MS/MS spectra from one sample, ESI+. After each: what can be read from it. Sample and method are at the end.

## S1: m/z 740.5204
{"data": [[599.5042, 100, "C39H67O4+"], [184.0723, 46], [600.5079, 37], [313.2715, 30, "C19H37O3+"], [603.5334, 24, "C39H71O4+"], [269.2232, 14], [185.0740, 13], [146.9769, 12], [725.5583, 11], [680.4934, 11]]}
Assignment: Composition C41H75NO8P+; not identified further. Retention time: 9.2 min.

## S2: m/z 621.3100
{"data": [[509.1849, 100, "C25H35O7P2+"], [279.1134, 53, "C15H20O3P+"], [453.1202, 44, "C21H27O7P2+"], [223.0488, 33, "C4H17O6P2+"], [271.2054, 28, "C19H27O+"], [510.1864, 28], [335.1784, 22, "C26H23+"], [454.1289, 17, "C21H28O7P2+•"], [215.1404, 15], [243.1754, 15]]}
Assignment: Likely formula C33H50O7P2 ([M+H]+, ion C33H51O7P2+). Retention time: 9.2 min.
Chance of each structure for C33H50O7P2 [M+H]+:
CC(C)(C)c1ccc(OP2OCC3(CO2)COP(=O)(Oc2ccc(C(C)(C)C)cc2C(C)(C)C)OC3)c(C(C)(C)C)c1: 0.45
none of these: 0.55

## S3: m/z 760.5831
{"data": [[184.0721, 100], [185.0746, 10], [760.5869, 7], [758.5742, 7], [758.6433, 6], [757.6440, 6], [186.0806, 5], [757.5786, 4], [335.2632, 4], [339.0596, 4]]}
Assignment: [M+H]+ of PC 34:1, C42H82NO8P. Retention time: 12.1 min.

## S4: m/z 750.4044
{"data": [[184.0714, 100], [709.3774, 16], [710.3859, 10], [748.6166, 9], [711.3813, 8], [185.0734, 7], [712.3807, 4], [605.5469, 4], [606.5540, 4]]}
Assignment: Not annotated. Retention time: 8.8 min.

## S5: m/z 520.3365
{"data": [[184.0711, 100], [104.1060, 33, "C5H14NO+"], [185.0724, 15], [125.0002, 10, "C2H6O4P+"], [119.0820, 9], [502.3230, 8], [431.1360, 7], [460.2569, 7], [337.0909, 6], [101.0589, 6, "C5H9O2+"]]}
Assignment: Level 3: LPC 18:2 | C26H50NO7P | [M+H]+. Retention time: 6.4 min.

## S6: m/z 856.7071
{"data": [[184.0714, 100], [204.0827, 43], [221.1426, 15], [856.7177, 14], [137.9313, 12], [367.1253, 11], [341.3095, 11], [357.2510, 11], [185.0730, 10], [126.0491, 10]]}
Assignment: ether phosphatidylcholine; PC O-42:2; C50H98NO7P; [M+H]+. Only the total of carbons and double bonds is known. Retention time: 7.8 min.

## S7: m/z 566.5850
{"data": [[282.3145, 100, "C19H40N+"], [520.5811, 81, "C36H74N+"], [521.5855, 39], [282.2772, 31, "C18H36NO+"], [310.3065, 24], [548.5776, 22, "C37H74NO+"], [284.2913, 20], [283.3160, 20], [522.5866, 17], [510.5635, 11]]}
Assignment: Likely formula C37H75NO2 ([M+H]+, ion C37H76NO2+). Retention time: 11.2 min.
Chance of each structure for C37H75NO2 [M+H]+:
CCCCCCCCCCCCCCCCCCNC(CCCCCCCCCCCCCCCCC)C(=O)O (in silico): 0.12
CCCCCCCCCCCCCCCCCCC(NCCCCCCCCCCCCCCCCC)C(=O)O (in silico): 0.07
none of these: 0.81

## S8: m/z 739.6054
{"data": [[381.2961, 100], [382.2986, 32], [184.0706, 14], [185.0780, 7, "C7H14NaO4+"], [383.3008, 3]]}
Assignment: Composition C42H84NaO8+; not identified further. Retention time: 8.8 min.

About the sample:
Source given for the study: Homo sapiens
Mass spectrometer: maXis
Dose: pH 7.5
Project: WinCF pH Experiment Dec 2015
